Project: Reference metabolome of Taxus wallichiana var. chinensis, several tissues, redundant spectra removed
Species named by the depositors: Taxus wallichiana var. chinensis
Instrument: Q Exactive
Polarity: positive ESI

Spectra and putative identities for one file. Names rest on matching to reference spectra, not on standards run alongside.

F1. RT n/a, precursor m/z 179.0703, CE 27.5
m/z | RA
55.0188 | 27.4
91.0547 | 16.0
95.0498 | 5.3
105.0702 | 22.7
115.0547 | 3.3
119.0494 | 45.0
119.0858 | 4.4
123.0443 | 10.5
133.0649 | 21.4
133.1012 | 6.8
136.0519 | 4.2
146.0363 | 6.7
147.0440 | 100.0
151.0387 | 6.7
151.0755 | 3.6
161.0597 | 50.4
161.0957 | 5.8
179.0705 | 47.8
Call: Level 2: Coniferyl aldehyde | C10H10O3 | [M+H]+ | COc1cc(C=CC=O)ccc1O.
Peak formulas, by exact mass: 179.0705: C10H11O3+ precursor | 161.0597: C10H9O2+ loss of H2O | 151.0755: C9H11O2+ loss of CO | 147.0440: C9H7O2+ coumaroyl acylium | 133.0649: C9H9O+ loss of CH2O2 | 123.0443: C7H7O2+ loss of C3H4O | 119.0494: C8H7O+ loss of C2H4O2 | 115.0547: C9H7+ loss of CH2O2 + H2O | 105.0702: C8H9+ loss of C2H2O3 | 95.0498: C6H7O+ loss of C4H4O2 | 91.0547: C7H7+ benzyl/tropylium | 55.0188: C3H3O+ loss of C7H8O2

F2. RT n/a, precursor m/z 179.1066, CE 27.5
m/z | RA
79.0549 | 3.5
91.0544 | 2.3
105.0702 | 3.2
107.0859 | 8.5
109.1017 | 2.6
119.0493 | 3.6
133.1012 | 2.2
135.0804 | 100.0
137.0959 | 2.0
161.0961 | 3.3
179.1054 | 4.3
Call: Composition C11H15O2+; not identified further. (p = 1.00).
Peak formulas, by exact mass: 179.1054: C11H15O2+ precursor | 135.0804: C9H11O+ loss of C2H4O | 107.0859: C8H11+ loss of C3H4O2

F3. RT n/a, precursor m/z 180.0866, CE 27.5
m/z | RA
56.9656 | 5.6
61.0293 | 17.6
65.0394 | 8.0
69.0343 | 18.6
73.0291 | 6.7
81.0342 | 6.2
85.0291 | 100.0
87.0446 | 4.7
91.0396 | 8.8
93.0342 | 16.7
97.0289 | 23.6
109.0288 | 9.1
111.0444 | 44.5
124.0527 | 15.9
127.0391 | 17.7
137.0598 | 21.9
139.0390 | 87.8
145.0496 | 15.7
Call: Composition C6H14NO5+; not identified further. (p = 0.99).
Peak formulas, by exact mass: 145.0496: C6H9O4+ loss of H2O + NH3 | 127.0391: C6H7O3+ loss of 2 H2O + NH3 | 109.0288: C6H5O2+ loss of H9NO3 | 97.0289: C5H5O2+ loss of CH9NO3 | 91.0396: C3H7O3+ loss of C3H7NO2 | 87.0446: C4H7O2+ loss of C2H7NO3 | 85.0291: C4H5O2+ loss of C2H9NO3 | 81.0342: C5H5O+ loss of CH9NO4 | 73.0291: C3H5O2+ loss of C3H9NO3 | 69.0343: C4H5O+ loss of C2H9NO4 | 65.0394: C5H5+ loss of CH9NO5 | 61.0293: C2H5O2+ loss of C4H9NO3

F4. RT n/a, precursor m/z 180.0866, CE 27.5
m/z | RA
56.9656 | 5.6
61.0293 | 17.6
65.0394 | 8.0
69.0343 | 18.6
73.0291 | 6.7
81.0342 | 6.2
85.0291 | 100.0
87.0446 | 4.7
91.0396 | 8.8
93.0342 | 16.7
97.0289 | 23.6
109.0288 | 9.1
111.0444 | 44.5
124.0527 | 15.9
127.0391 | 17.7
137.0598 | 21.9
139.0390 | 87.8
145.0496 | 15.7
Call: Composition C6H14NO5+; not identified further. (p = 0.99).
Peak formulas, by exact mass: 145.0496: C6H9O4+ loss of H2O + NH3 | 127.0391: C6H7O3+ loss of 2 H2O + NH3 | 109.0288: C6H5O2+ loss of H9NO3 | 97.0289: C5H5O2+ loss of CH9NO3 | 91.0396: C3H7O3+ loss of C3H7NO2 | 87.0446: C4H7O2+ loss of C2H7NO3 | 85.0291: C4H5O2+ loss of C2H9NO3 | 81.0342: C5H5O+ loss of CH9NO4 | 73.0291: C3H5O2+ loss of C3H9NO3 | 69.0343: C4H5O+ loss of C2H9NO4 | 65.0394: C5H5+ loss of CH9NO5 | 61.0293: C2H5O2+ loss of C4H9NO3

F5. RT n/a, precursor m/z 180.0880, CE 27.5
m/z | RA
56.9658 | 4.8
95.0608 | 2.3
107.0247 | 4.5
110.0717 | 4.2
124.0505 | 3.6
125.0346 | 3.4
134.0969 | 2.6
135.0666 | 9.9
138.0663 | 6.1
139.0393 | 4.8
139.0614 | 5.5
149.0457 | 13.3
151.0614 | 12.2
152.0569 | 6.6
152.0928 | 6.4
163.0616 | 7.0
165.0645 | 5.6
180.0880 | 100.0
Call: Composition C7H10N5O+; not identified further. (p = 0.99).
Peak formulas, by exact mass: 180.0880: C7H10N5O+ precursor | 165.0645: C6H7N5O+• | 163.0616: C7H7N4O+ loss of NH3 | 152.0928: C6H10N5+ loss of CO | 152.0569: C5H6N5O+ loss of C2H4 | 151.0614: C6H7N4O+ loss of CH3N | 149.0457: C6H5N4O+ loss of CH5N | 139.0614: C5H7N4O+ loss of C2H3N | 138.0663: C6H8N3O+ loss of CH2N2 | 135.0666: C6H7N4+ loss of CH3NO | 124.0505: C5H6N3O+ loss of C2H4N2 | 110.0717: C5H8N3+ loss of C2H2N2O | 107.0247: C5H3N2O+ loss of C2H7N3 | 95.0608: C5H7N2+ loss of C2H3N3O

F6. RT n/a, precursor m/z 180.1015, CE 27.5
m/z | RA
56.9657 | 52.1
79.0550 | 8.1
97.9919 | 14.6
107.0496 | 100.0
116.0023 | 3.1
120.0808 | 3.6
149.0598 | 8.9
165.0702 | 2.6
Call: Composition C10H14NO2+; not identified further. (p = 0.99).
Peak formulas, by exact mass: 149.0598: C9H9O2+ loss of CH5N | 107.0496: C7H7O+ loss of C3H7NO | 79.0550: C6H7+ loss of C4H7NO2

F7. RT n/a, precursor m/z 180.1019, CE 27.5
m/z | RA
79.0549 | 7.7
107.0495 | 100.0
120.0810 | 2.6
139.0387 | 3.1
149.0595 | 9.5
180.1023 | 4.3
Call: Composition C10H14NO2+; not identified further. (p = 0.99).
Peak formulas, by exact mass: 180.1023: C10H14NO2+ precursor | 149.0595: C9H9O2+ loss of CH5N | 107.0495: C7H7O+ loss of C3H7NO | 79.0549: C6H7+ loss of C4H7NO2

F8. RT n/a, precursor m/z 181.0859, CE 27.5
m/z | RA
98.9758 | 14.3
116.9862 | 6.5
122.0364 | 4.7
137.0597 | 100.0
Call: Composition C10H13O3+; not identified further. (p = 1.00).
Possible structures (probability): 0.05 COc1cc(CCC=O)ccc1O as [M+H]+ | 0.05 1-(4-hydroxy-3-methoxyphenyl)propane-1,3-diol, COc1cc(C(O)CCO)ccc1O as [M+H-H2O]+ | 0.90 other
Peak formulas, by exact mass: 137.0597: C8H9O2+ loss of C2H4O

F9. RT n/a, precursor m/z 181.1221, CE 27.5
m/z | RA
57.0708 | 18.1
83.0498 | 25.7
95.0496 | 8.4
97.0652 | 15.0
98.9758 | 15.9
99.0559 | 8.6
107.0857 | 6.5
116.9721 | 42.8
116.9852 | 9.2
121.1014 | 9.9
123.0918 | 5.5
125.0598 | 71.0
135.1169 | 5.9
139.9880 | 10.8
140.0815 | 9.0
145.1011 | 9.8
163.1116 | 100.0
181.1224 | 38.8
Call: Composition C11H17O2+; not identified further. (p = 0.97).
Peak formulas, by exact mass: 181.1224: C11H17O2+ precursor | 163.1116: C11H15O+ loss of H2O | 145.1011: C11H13+ loss of 2 H2O | 135.1169: C10H15+ loss of CH2O2 | 125.0598: C7H9O2+ loss of C4H8 | 121.1014: C9H13+ loss of C2H4O2 | 107.0857: C8H11+ loss of C3H6O2 | 97.0652: C6H9O+ loss of C5H8O | 95.0496: C6H7O+ loss of C5H10O | 83.0498: C5H7O+ loss of C6H10O | 57.0708: C4H9+ loss of C7H8O2

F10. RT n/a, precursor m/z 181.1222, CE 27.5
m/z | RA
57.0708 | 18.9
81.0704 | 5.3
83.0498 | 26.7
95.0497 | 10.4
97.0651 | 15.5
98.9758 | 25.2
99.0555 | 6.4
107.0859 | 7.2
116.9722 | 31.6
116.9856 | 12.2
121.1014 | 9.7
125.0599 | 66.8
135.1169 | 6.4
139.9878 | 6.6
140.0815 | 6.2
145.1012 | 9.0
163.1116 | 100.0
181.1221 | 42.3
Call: Ion C11H17O2+, likely [M+H]+ of C11H16O2; structure open. (p = 0.92).
Possible structures for C11H16O2 [M+H]+ (probability): 0.10 3-methyl-1-(7-oxabicyclo[2.2.1]heptan-2-yl)but-2-en-1-one, CC(C)=CC(=O)C1CC2CCC1O2 | 0.06 2,2-dimethyl-5,6,7,8-tetrahydro-3H-chromen-4-one, CC1(C)CC(=O)C2=C(CCCC2)O1 | 0.03 CC(C)=CC(=O)CC1CCCC1=O (in silico) | 0.81 other
Peak formulas, by exact mass: 181.1221: C11H17O2+ precursor | 163.1116: C11H15O+ loss of H2O | 145.1012: C11H13+ loss of 2 H2O | 135.1169: C10H15+ loss of CH2O2 | 125.0599: C7H9O2+ loss of C4H8 | 121.1014: C9H13+ loss of C2H4O2 | 107.0859: C8H11+ loss of C3H6O2 | 97.0651: C6H9O+ loss of C5H8O | 95.0497: C6H7O+ loss of C5H10O | 83.0498: C5H7O+ loss of C6H10O | 81.0704: C6H9+ loss of C5H8O2 | 57.0708: C4H9+ loss of C7H8O2

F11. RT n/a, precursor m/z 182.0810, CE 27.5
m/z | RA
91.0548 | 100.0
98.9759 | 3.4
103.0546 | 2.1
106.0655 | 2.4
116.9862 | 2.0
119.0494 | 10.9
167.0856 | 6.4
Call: Composition C9H12NO3+; not identified further. (p = 1.00).
Peak formulas, by exact mass: 119.0494: C8H7O+ loss of CH5NO2 | 91.0548: C7H7+ loss of C2H5NO3

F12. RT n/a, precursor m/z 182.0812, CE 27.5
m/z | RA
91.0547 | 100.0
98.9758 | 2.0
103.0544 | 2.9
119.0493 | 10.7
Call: Composition C9H12NO3+; not identified further. (p = 1.00).
Peak formulas, by exact mass: 119.0493: C8H7O+ loss of CH5NO2 | 91.0547: C7H7+ loss of C2H5NO3

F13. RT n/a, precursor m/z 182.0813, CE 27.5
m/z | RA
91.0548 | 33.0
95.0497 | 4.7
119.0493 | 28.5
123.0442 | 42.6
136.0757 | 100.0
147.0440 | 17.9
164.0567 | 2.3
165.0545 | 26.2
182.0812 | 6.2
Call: Putatively Tyrosine (C9H11NO3, [M+H]+): NC(Cc1ccc(O)cc1)C(=O)O.
Peak formulas, by exact mass: 182.0812: C9H12NO3+ precursor | 165.0545: C9H9O3+ loss of NH3 | 147.0440: C9H7O2+ loss of H2O + NH3 | 136.0757: C8H10NO+ loss of CH2O2 | 123.0442: C7H7O2+ loss of C2H5NO | 119.0493: C8H7O+ loss of CH5NO2 | 95.0497: C6H7O+ loss of C3H5NO2 | 91.0548: C7H7+ loss of C2H5NO3

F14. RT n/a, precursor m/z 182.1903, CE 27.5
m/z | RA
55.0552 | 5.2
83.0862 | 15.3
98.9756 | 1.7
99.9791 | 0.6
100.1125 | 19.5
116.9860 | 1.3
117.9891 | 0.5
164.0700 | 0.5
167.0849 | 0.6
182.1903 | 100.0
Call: Composition C12H24N+; not identified further. (p = 1.00).
Peak formulas, by exact mass: 182.1903: C12H24N+ precursor | 100.1125: C6H14N+ loss of C6H10 | 83.0862: C6H11+ loss of C6H13N | 55.0552: C4H7+ loss of C8H17N

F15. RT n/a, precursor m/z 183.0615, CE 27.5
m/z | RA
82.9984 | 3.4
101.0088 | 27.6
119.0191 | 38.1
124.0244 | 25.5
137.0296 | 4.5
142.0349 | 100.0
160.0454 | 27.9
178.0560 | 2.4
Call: Unknown.

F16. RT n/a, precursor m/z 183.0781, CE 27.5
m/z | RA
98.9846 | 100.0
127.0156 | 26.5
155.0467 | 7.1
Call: Best structure, with high confidence: Triethyl phosphate, CCOP(=O)(OCC)OCC (C6H15O4P, [M+H]+). (p = 0.98).
Possible structures for C6H15O4P [M+H]+ (probability): 0.98 Triethyl phosphate, CCOP(=O)(OCC)OCC | 0.02 other
Peak formulas, by exact mass: 155.0467: C4H12O4P+ loss of C2H4 | 127.0156: C2H8O4P+ loss of C4H8 | 98.9846: H4O4P+ loss of C6H12

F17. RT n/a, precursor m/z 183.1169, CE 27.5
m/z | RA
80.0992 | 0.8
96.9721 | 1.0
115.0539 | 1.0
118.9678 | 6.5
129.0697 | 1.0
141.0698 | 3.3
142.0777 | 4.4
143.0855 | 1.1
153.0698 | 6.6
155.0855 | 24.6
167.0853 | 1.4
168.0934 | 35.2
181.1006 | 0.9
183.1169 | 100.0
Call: Composition C14H15+; not identified further. (p = 1.00).
Peak formulas, by exact mass: 183.1169: C14H15+ precursor | 168.0934: C13H12+• | 155.0855: C12H11+ loss of C2H4 | 153.0698: C12H9+ loss of C2H6 | 142.0777: C11H10+• | 141.0698: C11H9+ loss of C3H6

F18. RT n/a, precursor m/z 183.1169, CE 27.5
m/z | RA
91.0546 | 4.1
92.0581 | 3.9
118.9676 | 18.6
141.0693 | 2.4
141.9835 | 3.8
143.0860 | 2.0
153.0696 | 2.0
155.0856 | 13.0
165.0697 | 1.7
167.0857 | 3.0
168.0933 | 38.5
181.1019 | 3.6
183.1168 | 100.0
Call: Composition C14H15+; not identified further. (p = 1.00).
Possible structures for C14H16O [M+H-H2O]+ (probability): 0.06 2-(4-methylnaphthalen-1-yl)propan-2-ol, Cc1ccc(C(C)(C)O)c2ccccc12 | 0.05 2-(4-methylnaphthalen-1-yl)propan-1-ol, Cc1ccc(C(C)CO)c2ccccc12 | 0.89 other
Peak formulas, by exact mass: 183.1168: C14H15+ precursor | 168.0933: C13H12+• | 167.0857: C13H11+ loss of CH4 | 155.0856: C12H11+ loss of C2H4 | 153.0696: C12H9+ loss of C2H6 | 143.0860: C11H11+ loss of C3H4 | 141.0693: C11H9+ loss of C3H6 | 91.0546: C7H7+ loss of C7H8

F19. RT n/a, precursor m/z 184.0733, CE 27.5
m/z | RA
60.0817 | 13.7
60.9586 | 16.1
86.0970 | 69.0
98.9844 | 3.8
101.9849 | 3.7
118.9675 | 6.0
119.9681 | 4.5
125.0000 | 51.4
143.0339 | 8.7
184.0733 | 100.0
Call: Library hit: Phosphocholine; C5H15NO4P; [M]+; C[N+](C)(C)CCOP(=O)(O)O.
Peak formulas, by exact mass: 184.0733: C5H15NO4P+ precursor | 125.0000: C2H6O4P+ loss of C3H9N | 98.9844: H4O4P+ loss of C5H11N | 86.0970: C5H12N+ loss of H3PO4 | 60.0817: C3H10N+ protonated trimethylamine

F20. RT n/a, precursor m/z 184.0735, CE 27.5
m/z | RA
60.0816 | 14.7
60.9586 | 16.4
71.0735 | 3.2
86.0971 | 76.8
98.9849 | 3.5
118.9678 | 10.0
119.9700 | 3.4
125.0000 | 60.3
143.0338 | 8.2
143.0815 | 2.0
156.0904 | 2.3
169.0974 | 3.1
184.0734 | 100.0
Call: [M]+, C5H15NO4P, C[N+](C)(C)CCOP(=O)(O)O, Phosphocholine [level 2].
Peak formulas, by exact mass: 184.0734: C5H15NO4P+ precursor | 125.0000: C2H6O4P+ loss of C3H9N | 98.9849: H4O4P+ loss of C5H11N | 86.0971: C5H12N+ loss of H3PO4 | 60.0816: C3H10N+ protonated trimethylamine
